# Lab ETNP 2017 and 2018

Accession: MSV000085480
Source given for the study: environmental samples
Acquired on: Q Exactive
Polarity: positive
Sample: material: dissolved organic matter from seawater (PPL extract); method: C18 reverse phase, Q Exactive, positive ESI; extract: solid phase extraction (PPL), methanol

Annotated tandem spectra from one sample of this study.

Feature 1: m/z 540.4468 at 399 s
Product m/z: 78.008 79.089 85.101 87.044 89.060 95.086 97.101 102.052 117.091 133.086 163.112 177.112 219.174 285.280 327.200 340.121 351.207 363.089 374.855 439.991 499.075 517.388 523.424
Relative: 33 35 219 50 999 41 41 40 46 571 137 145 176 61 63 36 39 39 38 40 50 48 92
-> Likely formula C28H58O8 ([M+NH4]+, ion C28H62NO8+). Class: Organooxygen compounds. (p = 0.94).
Ranked candidates for C28H58O8 [M+NH4]+: 52% CCCCCCCCCCCCCCOCCOCCOCCOCCOCCOCCOCCO | 48% none of these
Annotated peaks: 285.280 = C18H37O2+ | 219.174 = C15H23O+ | 163.112 = C11H15O+ | 117.091 = C6H13O2+ | 97.101 = C7H13+ | 95.086 = C7H11+ | 87.044 = C4H7O2+ | 85.101 = C6H13+

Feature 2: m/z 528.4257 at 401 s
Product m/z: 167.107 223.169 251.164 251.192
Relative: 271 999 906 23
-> Level 4: C30H58NO6+.
Annotated peaks: 251.164 = C15H23O3+ | 223.169 = C14H23O2+ | 167.107 = C10H15O2+

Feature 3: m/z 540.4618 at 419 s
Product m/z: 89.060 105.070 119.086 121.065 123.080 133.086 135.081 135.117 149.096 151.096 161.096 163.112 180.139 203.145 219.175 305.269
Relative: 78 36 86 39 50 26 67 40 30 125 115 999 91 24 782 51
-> Best ion formula, uncertain: C32H62NO5+. (p = 0.59).
Ranked candidates for C32H58O5 [M+NH4]+: 13% CCCCCCCCCCCOCCOCCOCCOCc1cc(C(C)(C)C)c(O)c(C(C)(C)C)c1 (in silico) | 87% none of these
Annotated peaks: 305.269 = C17H37O4+ | 219.175 = C15H23O+ | 180.139 = C11H18NO+ | 163.112 = C11H15O+ | 161.096 = C11H13O+ | 151.096 = C6H15O4+ | 135.117 = C10H15+ | 135.081 = C9H11O+ | 123.080 = C8H11O+ | 119.086 = C9H11+

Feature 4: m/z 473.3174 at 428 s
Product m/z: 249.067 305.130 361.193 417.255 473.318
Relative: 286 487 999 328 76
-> Likely formula C29H45O3P ([M+H]+, ion C29H46O3P+). Class: Benzene and substituted derivatives. (p = 0.93).
Ranked candidates for C29H45O3P [M+H]+: 25% CC(C)(C)c1ccc(OP(C)(=O)Oc2ccc(C(C)(C)C)cc2C(C)(C)C)c(C(C)(C)C)c1 | 14% bis(2,4-ditert-butylphenyl) methyl phosphite, COP(Oc1ccc(C(C)(C)C)cc1C(C)(C)C)Oc1ccc(C(C)(C)C)cc1C(C)(C)C | 11% Cc1cc(C(C)(C)C)c(OP(O)Oc2ccc(C(C)(C)C)cc2C(C)(C)C)c(C(C)(C)C)c1 | 50% none of these
Annotated peaks: 473.318 = C29H46O3P+ precursor | 417.255 = C25H38O3P+ (loss of C4H8) | 361.193 = C21H30O3P+ | 305.130 = C17H22O3P+ | 249.067 = C13H14O3P+
